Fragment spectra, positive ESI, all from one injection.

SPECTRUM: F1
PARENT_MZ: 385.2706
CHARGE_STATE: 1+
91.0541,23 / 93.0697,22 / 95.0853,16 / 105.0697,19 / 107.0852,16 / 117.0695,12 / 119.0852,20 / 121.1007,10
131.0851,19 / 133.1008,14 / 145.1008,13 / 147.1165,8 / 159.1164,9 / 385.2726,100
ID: The ion is C25H37O3+. Confidence 1.00. Retention 2157 s.
Peaks:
  385.2726 precursor
  159.1164 C12H15+
  147.1165 C11H15+
  145.1008 C11H13+
  133.1008 C10H13+
  131.0851 C10H11+
  121.1007 C9H13+
  119.0852 C9H11+
  117.0695 C9H9+
  107.0852 C8H11+
  105.0697 C8H9+
  95.0853 C7H11+
  93.0697 C7H9+
  91.0541 C7H7+

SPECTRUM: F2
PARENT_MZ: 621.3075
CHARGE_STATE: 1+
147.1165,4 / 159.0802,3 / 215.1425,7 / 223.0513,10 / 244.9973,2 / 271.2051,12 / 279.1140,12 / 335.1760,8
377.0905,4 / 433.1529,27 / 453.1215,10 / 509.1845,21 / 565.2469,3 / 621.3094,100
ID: Likely formula C33H50O7P2 ([M+H]+, ion C33H51O7P2+). Class: Benzene and substituted derivatives. Confidence 0.96. Retention 2181 s.
Structure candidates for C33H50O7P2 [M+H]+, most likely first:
  CC(C)(C)c1ccc(OP2OCC3(CO2)COP(=O)(Oc2ccc(C(C)(C)C)cc2C(C)(C)C)OC3)c(C(C)(C)C)c1 0.30
  CC(C)(C)c1ccc(OP2(=O)OCC3(CO2)COP(=O)(c2ccc(C(C)(C)C)cc2C(C)(C)C)OC3)c(C(C)(C)C)c1 (in silico) 0.04
  not listed 0.66
Peaks:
  621.3094 precursor
  565.2469 C29H43O7P2+
  509.1845 C25H35O7P2+
  453.1215 C21H27O7P2+
  433.1529 C19H31O7P2+
  377.0905 C15H23O7P2+
  335.1760 C19H28O3P+
  279.1140 C15H20O3P+
  271.2051 C19H27O+
  244.9973 C5H11O7P2+
  223.0513 C11H12O3P+
  215.1425 C15H19O+
  159.0802 C11H11O+
  147.1165 C11H15+

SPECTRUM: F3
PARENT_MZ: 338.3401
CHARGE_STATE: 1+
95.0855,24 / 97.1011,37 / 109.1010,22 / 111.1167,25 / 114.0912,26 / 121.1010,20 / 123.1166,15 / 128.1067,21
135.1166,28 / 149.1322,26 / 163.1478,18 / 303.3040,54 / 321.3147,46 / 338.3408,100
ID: Likely formula C22H43NO ([M+H]+, ion C22H44NO+). Class: Fatty Acyls. Confidence 0.97. Retention 2196 s.
Peaks:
  338.3408 precursor
  321.3147 C22H41O+
  303.3040 C22H39+
  163.1478 C12H19+
  149.1322 C11H17+
  135.1166 C10H15+
  128.1067 C7H14NO+
  123.1166 C9H15+
  121.1010 C9H13+
  114.0912 C6H12NO+
  111.1167 C8H15+
  109.1010 C8H13+
  97.1011 C7H13+
  95.0855 C7H11+

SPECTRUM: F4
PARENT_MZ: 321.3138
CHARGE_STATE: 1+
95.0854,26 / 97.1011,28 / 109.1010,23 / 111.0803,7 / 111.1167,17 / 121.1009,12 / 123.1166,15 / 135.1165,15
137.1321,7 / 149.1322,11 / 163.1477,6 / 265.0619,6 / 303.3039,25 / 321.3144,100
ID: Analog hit: Lactobacillic acid | CCCCCCC1CC1CCCCCCCCCC(=O)O | [M+H-H2O]+ | delta +42.0470 | +C3H6. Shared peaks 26, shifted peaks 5. That gives C22H41O+. Retention 2205 s.
Peaks:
  321.3144 precursor
  303.3039 C22H39+
  163.1477 C12H19+
  149.1322 C11H17+
  137.1321 C10H17+
  135.1165 C10H15+
  123.1166 C9H15+
  121.1009 C9H13+
  111.1167 C8H15+
  111.0803 C7H11O+
  109.1010 C8H13+
  97.1011 C7H13+
  95.0854 C7H11+

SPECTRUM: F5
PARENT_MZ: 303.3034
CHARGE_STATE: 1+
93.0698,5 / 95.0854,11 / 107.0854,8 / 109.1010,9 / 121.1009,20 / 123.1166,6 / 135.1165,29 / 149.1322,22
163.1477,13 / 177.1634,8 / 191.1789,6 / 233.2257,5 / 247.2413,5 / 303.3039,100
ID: The ion is C22H39+. Confidence 1.00. Retention 2212 s.
Structure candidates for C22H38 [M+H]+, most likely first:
  CCC=CCC=CCC=CCC=CCCCCCCCCC (in silico) 0.11
  not listed 0.89
Peaks:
  303.3039 precursor
  247.2413 C18H31+
  233.2257 C17H29+
  191.1789 C14H23+
  177.1634 C13H21+
  163.1477 C12H19+
  149.1322 C11H17+
  135.1165 C10H15+
  123.1166 C9H15+
  121.1009 C9H13+
  109.1010 C8H13+
  107.0854 C8H11+
  95.0854 C7H11+
  93.0698 C7H9+

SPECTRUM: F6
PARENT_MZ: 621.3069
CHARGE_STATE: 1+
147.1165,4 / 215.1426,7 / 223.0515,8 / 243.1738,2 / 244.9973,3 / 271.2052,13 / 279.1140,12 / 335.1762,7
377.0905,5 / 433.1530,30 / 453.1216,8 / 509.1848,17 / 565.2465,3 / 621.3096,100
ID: Likely formula C33H50O7P2 ([M+H]+, ion C33H51O7P2+). Class: Benzene and substituted derivatives. Confidence 0.96. Retention 2245 s.
Structure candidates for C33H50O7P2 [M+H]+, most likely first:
  CC(C)(C)c1ccc(OP2OCC3(CO2)COP(=O)(Oc2ccc(C(C)(C)C)cc2C(C)(C)C)OC3)c(C(C)(C)C)c1 0.30
  CC(C)(C)c1ccc(OP2(=O)OCC3(CO2)COP(=O)(c2ccc(C(C)(C)C)cc2C(C)(C)C)OC3)c(C(C)(C)C)c1 (in silico) 0.04
  not listed 0.66
Peaks:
  621.3096 precursor
  565.2465 C29H43O7P2+
  509.1848 C25H35O7P2+
  453.1216 C21H27O7P2+
  433.1530 C19H31O7P2+
  377.0905 C15H23O7P2+
  335.1762 C19H28O3P+
  279.1140 C15H20O3P+
  271.2052 C19H27O+
  244.9973 C5H11O7P2+
  243.1738 C17H23O+
  223.0515 C11H12O3P+
  215.1426 C15H19O+
  147.1165 C11H15+

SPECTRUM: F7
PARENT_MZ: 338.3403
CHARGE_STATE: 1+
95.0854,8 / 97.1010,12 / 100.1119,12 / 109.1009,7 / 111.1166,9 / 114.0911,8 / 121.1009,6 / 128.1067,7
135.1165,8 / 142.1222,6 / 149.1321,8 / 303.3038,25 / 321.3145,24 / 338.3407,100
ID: Likely formula C22H43NO ([M+H]+, ion C22H44NO+). Class: Fatty Acyls. Confidence 0.97. Retention 2261 s.
Peaks:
  338.3407 precursor
  321.3145 C22H41O+
  303.3038 C22H39+
  149.1321 C11H17+
  142.1222 C8H16NO+
  135.1165 C10H15+
  128.1067 C7H14NO+
  121.1009 C9H13+
  114.0911 C6H12NO+
  111.1166 C8H15+
  109.1009 C8H13+
  100.1119 C6H14N+
  97.1010 C7H13+
  95.0854 C7H11+

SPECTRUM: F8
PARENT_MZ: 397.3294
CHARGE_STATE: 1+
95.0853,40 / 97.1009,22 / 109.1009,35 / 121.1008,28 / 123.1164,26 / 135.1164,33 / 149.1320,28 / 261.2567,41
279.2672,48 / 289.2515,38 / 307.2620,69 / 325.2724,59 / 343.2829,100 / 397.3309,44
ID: The ion is C24H45O4+. Confidence 0.95. Retention 2304 s.
Structure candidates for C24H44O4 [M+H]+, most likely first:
  1,6-dioxacyclohexacosane-7,26-dione, O=C1CCCCCCCCCCCCCCCCCCC(=O)OCCCCO1 0.11
  not listed 0.89
Peaks:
  397.3309 precursor
  343.2829 C20H39O4+
  325.2724 C20H37O3+
  307.2620 C20H35O2+
  279.2672 C19H35O+
  261.2567 C19H33+
  149.1320 C11H17+
  135.1164 C10H15+
  123.1164 C9H15+
  121.1008 C9H13+
  109.1009 C8H13+
  97.1009 C7H13+
  95.0853 C7H11+

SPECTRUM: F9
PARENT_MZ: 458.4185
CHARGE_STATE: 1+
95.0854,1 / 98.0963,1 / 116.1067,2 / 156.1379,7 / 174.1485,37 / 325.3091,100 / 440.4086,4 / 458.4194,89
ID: Likely formula C27H55NO4 ([M+H]+, ion C27H56NO4+). Class: Fatty Acyls. Confidence 0.94. Retention 2371 s.
Structure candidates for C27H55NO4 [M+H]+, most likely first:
  CCCCCCCCCCCCCCCCCC(=O)OC(C)CN(CC(C)O)CC(C)O (in silico) 0.10
  not listed 0.90
Peaks:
  458.4194 precursor
  440.4086 C27H54NO3+
  325.3091 C21H41O2+
  174.1485 C9H20NO2+
  156.1379 C9H18NO+

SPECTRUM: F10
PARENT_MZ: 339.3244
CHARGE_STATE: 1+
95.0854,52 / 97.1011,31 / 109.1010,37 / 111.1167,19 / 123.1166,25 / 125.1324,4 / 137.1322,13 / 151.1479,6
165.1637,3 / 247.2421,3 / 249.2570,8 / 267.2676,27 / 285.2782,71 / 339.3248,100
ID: The ion is C22H43O2+. Confidence 0.98. Retention 2393 s.
Peaks:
  339.3248 precursor
  285.2782 C18H37O2+
  267.2676 C18H35O+
  249.2570 C18H33+
  165.1637 C12H21+
  151.1479 C11H19+
  137.1322 C10H17+
  125.1324 C9H17+
  123.1166 C9H15+
  111.1167 C8H15+
  109.1010 C8H13+
  97.1011 C7H13+
  95.0854 C7H11+

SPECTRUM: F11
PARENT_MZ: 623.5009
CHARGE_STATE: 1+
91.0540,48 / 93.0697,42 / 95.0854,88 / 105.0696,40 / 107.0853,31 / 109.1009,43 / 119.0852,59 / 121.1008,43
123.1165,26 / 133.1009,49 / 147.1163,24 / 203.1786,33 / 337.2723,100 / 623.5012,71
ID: Likely formula C41H68O5 ([M+H-H2O]+, ion C41H67O4+). Class: Glycerolipids. Confidence 0.93. Retention 2395 s.
Peaks:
  623.5012 precursor
  337.2723 C21H37O3+
  203.1786 C15H23+
  147.1163 C11H15+
  133.1009 C10H13+
  123.1165 C9H15+
  121.1008 C9H13+
  119.0852 C9H11+
  109.1009 C8H13+
  107.0853 C8H11+
  105.0696 C8H9+
  95.0854 C7H11+
  93.0697 C7H9+
  91.0540 C7H7+

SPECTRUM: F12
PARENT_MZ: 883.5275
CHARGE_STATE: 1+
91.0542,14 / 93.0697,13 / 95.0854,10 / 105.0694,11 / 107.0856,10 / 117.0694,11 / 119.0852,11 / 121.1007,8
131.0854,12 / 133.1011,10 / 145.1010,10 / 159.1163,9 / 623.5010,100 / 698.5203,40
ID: Likely formula C47H79O13P ([M+H]+, ion C47H80O13P+). Class: Glycerophospholipids. Confidence 0.92. Retention 2415 s.
Peaks:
  698.5203 C40H75O7P+•
  159.1163 C12H15+
  145.1010 C11H13+
  133.1011 C10H13+
  131.0854 C10H11+
  121.1007 C9H13+
  119.0852 C9H11+
  117.0694 C9H9+
  107.0856 C8H11+
  105.0694 C8H9+
  95.0854 C7H11+
  93.0697 C7H9+
  91.0542 C7H7+

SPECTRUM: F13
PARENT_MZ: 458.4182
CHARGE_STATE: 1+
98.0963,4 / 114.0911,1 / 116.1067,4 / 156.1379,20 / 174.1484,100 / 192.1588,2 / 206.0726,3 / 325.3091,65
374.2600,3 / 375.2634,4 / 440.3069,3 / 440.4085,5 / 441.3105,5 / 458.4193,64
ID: Likely formula C27H55NO4 ([M+H]+, ion C27H56NO4+). Class: Fatty Acyls. Confidence 0.94. Retention 2449 s.
Structure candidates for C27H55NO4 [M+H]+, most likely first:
  CCCCCCCCCCCCCCCCCC(=O)OC(C)CN(CC(C)O)CC(C)O (in silico) 0.10
  not listed 0.90
Peaks:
  458.4193 precursor
  440.4085 C27H54NO3+
  325.3091 C21H41O2+
  174.1484 C9H20NO2+
  156.1379 C9H18NO+
  98.0963 C6H12N+

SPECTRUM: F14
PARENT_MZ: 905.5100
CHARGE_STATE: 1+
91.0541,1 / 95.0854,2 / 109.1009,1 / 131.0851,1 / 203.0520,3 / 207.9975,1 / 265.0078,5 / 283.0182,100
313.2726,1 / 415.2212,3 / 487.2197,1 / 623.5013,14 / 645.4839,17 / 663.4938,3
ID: [M+Na]+ of PI 38:6, C47H79O13P. Confidence 0.98. Retention 2573 s.
Peaks:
  283.0182 C6H13NaO9P+
  265.0078 C6H11NaO8P+

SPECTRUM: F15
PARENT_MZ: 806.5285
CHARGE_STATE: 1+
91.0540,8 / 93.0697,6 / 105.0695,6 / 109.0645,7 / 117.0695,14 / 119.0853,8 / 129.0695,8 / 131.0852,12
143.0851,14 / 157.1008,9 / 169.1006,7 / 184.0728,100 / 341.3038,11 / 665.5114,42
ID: The ion is C45H77NO9P+. Class: Glycerophospholipids. Confidence 0.92. Retention 2604 s.
Peaks:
  665.5114 C43H69O5+
  341.3038 C21H41O3+
  184.0728 C5H15NO4P+
  169.1006 C13H13+
  157.1008 C12H13+
  143.0851 C11H11+
  131.0852 C10H11+
  129.0695 C10H9+
  119.0853 C9H11+
  117.0695 C9H9+
  109.0645 C7H9O+
  105.0695 C8H9+
  93.0697 C7H9+
  91.0540 C7H7+

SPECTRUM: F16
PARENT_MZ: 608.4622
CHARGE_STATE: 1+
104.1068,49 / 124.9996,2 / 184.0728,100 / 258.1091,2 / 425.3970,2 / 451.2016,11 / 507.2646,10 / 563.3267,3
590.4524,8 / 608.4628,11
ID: Lipid: LPC 24:0 (C32H66NO7P, [M+H]+). Branching and the place of the chain on the backbone are not determined. Retention 2605 s.
Peaks:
  608.4628 precursor
  590.4524 C32H65NO6P+
  184.0728 C5H15NO4P+
  104.1068 C5H14NO+

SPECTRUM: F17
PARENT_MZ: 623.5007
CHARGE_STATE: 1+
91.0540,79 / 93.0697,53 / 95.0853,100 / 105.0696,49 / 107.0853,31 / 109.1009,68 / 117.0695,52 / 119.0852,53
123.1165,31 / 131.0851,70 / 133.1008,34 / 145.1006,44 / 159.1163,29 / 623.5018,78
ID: Likely formula C41H68O5 ([M+H-H2O]+, ion C41H67O4+). Class: Glycerolipids. Confidence 0.96. Retention 2635 s.
Peaks:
  623.5018 precursor
  159.1163 C12H15+
  145.1006 C11H13+
  133.1008 C10H13+
  131.0851 C10H11+
  123.1165 C9H15+
  119.0852 C9H11+
  117.0695 C9H9+
  109.1009 C8H13+
  107.0853 C8H11+
  105.0696 C8H9+
  95.0853 C7H11+
  93.0697 C7H9+
  91.0540 C7H7+

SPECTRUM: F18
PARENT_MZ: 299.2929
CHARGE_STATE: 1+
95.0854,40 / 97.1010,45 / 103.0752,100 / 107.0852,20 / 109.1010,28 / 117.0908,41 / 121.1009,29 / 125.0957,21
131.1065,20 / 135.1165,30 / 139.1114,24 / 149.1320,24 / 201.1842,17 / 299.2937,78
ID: The ion is C19H39O2+. Class: Fatty Acyls. Confidence 1.00. Retention 2677 s.
Peaks:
  299.2937 precursor
  201.1842 C12H25O2+
  149.1320 C11H17+
  139.1114 C9H15O+
  135.1165 C10H15+
  131.1065 C7H15O2+
  125.0957 C8H13O+
  121.1009 C9H13+
  117.0908 C6H13O2+
  109.1010 C8H13+
  107.0852 C8H11+
  103.0752 C5H11O2+
  97.1010 C7H13+
  95.0854 C7H11+

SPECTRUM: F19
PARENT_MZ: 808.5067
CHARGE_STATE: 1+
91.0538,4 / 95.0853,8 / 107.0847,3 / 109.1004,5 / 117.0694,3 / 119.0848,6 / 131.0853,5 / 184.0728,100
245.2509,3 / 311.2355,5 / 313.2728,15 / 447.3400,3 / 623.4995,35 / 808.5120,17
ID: [M+H]+ of PS 38:6, C44H74NO10P (rule-based lipid annotation). Retention 2692 s.
Peaks:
  808.5120 precursor
  313.2728 C19H37O3+
  311.2355 C22H31O+
  131.0853 C10H11+
  119.0848 C9H11+
  109.1004 C8H13+
  95.0853 C7H11+

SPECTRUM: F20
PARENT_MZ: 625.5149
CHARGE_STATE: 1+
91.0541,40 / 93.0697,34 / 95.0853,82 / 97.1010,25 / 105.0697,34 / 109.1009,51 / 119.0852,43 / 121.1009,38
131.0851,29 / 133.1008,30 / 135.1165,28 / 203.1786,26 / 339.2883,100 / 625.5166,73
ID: Likely formula C41H70O5 ([M+H-H2O]+, ion C41H69O4+). Class: Glycerolipids. Confidence 0.98. Retention 2698 s.
Peaks:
  625.5166 precursor
  339.2883 C21H39O3+
  203.1786 C15H23+
  135.1165 C10H15+
  133.1008 C10H13+
  131.0851 C10H11+
  121.1009 C9H13+
  119.0852 C9H11+
  109.1009 C8H13+
  105.0697 C8H9+
  97.1010 C7H13+
  95.0853 C7H11+
  93.0697 C7H9+
  91.0541 C7H7+

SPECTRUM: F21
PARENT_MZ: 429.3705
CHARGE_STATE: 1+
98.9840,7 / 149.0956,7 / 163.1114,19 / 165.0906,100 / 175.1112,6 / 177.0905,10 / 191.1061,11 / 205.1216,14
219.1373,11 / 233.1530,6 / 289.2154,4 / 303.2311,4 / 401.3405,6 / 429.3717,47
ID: Tentative composition C29H49O2+. Confidence 0.84. Retention 2750 s.
Peaks:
  429.3717 precursor
  401.3405 C27H45O2+
  303.2311 C20H31O2+
  289.2154 C19H29O2+
  233.1530 C15H21O2+
  219.1373 C14H19O2+
  205.1216 C13H17O2+
  191.1061 C12H15O2+
  177.0905 C11H13O2+
  175.1112 C12H15O+
  165.0906 C10H13O2+
  163.1114 C11H15O+
  149.0956 C10H13O+

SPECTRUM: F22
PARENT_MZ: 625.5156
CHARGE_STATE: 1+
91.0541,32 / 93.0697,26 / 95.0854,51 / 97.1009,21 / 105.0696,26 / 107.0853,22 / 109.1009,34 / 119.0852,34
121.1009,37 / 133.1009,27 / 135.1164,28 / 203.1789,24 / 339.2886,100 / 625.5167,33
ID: Likely formula C41H70O5 ([M+H-H2O]+, ion C41H69O4+). Class: Glycerolipids. Confidence 0.98. Retention 2762 s.
Peaks:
  625.5167 precursor
  339.2886 C21H39O3+
  203.1789 C15H23+
  135.1164 C10H15+
  133.1009 C10H13+
  121.1009 C9H13+
  119.0852 C9H11+
  109.1009 C8H13+
  107.0853 C8H11+
  105.0696 C8H9+
  97.1009 C7H13+
  95.0854 C7H11+
  93.0697 C7H9+
  91.0541 C7H7+

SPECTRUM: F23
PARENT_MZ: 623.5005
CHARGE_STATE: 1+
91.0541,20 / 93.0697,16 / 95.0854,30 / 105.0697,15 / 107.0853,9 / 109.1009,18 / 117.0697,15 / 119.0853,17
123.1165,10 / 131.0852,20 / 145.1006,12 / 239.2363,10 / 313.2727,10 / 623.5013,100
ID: Likely formula C41H68O5 ([M+H-H2O]+, ion C41H67O4+). Class: Glycerolipids. Confidence 0.96. Retention 2770 s.
Peaks:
  623.5013 precursor
  313.2727 C19H37O3+
  239.2363 C16H31O+
  145.1006 C11H13+
  131.0852 C10H11+
  123.1165 C9H15+
  119.0853 C9H11+
  117.0697 C9H9+
  109.1009 C8H13+
  107.0853 C8H11+
  105.0697 C8H9+
  95.0854 C7H11+
  93.0697 C7H9+
  91.0541 C7H7+

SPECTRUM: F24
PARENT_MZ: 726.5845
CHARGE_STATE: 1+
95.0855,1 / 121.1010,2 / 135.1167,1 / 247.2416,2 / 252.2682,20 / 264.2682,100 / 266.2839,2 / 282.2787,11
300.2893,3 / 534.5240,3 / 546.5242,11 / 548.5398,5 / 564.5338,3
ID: [M+H]+ of HexCer 18:1;O2/18:1, C42H79NO8 (rule-based lipid annotation). Double-bond positions are not determined. Retention 2822 s.
Peaks:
  548.5398 C36H70NO2+
  546.5242 C36H68NO2+
  282.2787 C18H36NO+
  264.2682 C18H34N+
  252.2682 C17H34N+

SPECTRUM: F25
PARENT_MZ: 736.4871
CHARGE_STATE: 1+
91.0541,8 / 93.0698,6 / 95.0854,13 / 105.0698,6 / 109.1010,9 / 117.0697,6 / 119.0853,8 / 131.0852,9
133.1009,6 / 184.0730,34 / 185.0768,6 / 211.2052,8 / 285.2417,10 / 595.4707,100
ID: The ion is C41H71NO8P+. Class: Glycerophospholipids. Confidence 1.00. Retention 2833 s.
Peaks:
  595.4707 C39H63O4+
  285.2417 C17H33O3+
  211.2052 C14H27O+
  184.0730 C5H15NO4P+
  133.1009 C10H13+
  131.0852 C10H11+
  119.0853 C9H11+
  117.0697 C9H9+
  109.1010 C8H13+
  105.0698 C8H9+
  95.0854 C7H11+
  93.0698 C7H9+
  91.0541 C7H7+

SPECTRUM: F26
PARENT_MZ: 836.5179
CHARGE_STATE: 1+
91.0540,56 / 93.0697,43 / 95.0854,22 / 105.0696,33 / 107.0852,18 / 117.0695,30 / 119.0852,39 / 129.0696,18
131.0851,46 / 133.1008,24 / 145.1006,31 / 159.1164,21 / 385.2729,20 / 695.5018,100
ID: Fragments are those of a phosphatidylethanolamine. Mass fits PE 44:12, C49H74NO8P, as [M+H]+. Retention 2866 s.
Peaks:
  695.5018 C47H67O4+
  385.2729 C25H37O3+
  159.1164 C12H15+
  145.1006 C11H13+
  133.1008 C10H13+
  131.0851 C10H11+
  129.0696 C10H9+
  119.0852 C9H11+
  117.0695 C9H9+
  107.0852 C8H11+
  105.0696 C8H9+
  95.0854 C7H11+
  93.0697 C7H9+
  91.0540 C7H7+

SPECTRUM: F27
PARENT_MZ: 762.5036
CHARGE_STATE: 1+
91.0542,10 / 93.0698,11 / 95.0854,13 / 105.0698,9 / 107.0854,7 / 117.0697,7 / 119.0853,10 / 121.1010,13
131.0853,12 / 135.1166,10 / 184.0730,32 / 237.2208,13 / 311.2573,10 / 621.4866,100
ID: The ion is C43H73NO8P+. Class: Glycerophospholipids. Confidence 1.00. Retention 2880 s.
Peaks:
  621.4866 C41H65O4+
  311.2573 C19H35O3+
  237.2208 C16H29O+
  184.0730 C5H15NO4P+
  135.1166 C10H15+
  131.0853 C10H11+
  121.1010 C9H13+
  119.0853 C9H11+
  117.0697 C9H9+
  107.0854 C8H11+
  105.0698 C8H9+
  95.0854 C7H11+
  93.0698 C7H9+
  91.0542 C7H7+

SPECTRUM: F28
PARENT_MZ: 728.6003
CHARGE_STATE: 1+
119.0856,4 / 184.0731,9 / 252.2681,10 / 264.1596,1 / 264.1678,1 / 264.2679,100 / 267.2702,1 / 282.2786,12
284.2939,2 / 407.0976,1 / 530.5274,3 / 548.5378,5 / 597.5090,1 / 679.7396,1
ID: HexCer 18:1;O2/18:0, C42H81NO8, [M+H]+; hexosylceramide by its class-specific fragments. Double-bond positions are not determined. Retention 2904 s.
Peaks:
  548.5378 C36H70NO2+
  282.2786 C18H36NO+
  264.2679 C18H34N+
  252.2681 C17H34N+

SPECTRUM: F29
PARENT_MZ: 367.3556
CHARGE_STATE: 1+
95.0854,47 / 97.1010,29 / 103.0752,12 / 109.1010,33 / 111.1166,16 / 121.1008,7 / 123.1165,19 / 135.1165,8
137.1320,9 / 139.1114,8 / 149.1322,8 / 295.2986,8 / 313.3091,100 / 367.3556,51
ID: The ion is C24H47O2+. Class: Fatty Acyls. Confidence 0.92. Retention 2915 s.
Peaks:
  367.3556 precursor
  313.3091 C20H41O2+
  295.2986 C20H39O+
  149.1322 C11H17+
  139.1114 C9H15O+
  137.1320 C10H17+
  135.1165 C10H15+
  123.1165 C9H15+
  121.1008 C9H13+
  111.1166 C8H15+
  109.1010 C8H13+
  103.0752 C5H11O2+
  97.1010 C7H13+
  95.0854 C7H11+

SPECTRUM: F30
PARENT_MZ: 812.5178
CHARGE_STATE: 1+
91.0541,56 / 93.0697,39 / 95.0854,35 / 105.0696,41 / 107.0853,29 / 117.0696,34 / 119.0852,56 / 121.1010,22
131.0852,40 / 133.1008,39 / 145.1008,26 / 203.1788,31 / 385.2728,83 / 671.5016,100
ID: The ion is C47H75NO8P+. Class: Glycerophospholipids. Confidence 1.00. Retention 2920 s.
Peaks:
  671.5016 C45H67O4+
  385.2728 C25H37O3+
  203.1788 C15H23+
  145.1008 C11H13+
  133.1008 C10H13+
  131.0852 C10H11+
  121.1010 C9H13+
  119.0852 C9H11+
  117.0696 C9H9+
  107.0853 C8H11+
  105.0696 C8H9+
  95.0854 C7H11+
  93.0697 C7H9+
  91.0541 C7H7+

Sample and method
Sample origin: Mus musculus
MS platform: LTQ Orbitrap Velos
Time: 6 days
Material: brain cortex
Extract: MPLEx chloroform/methanol, lipid phase
Treatment: wild-type West Nile virus
Method: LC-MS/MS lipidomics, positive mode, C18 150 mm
Strain: C57BL/6J
Study: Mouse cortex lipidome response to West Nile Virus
Keywords: omics, lipidomics, WNV
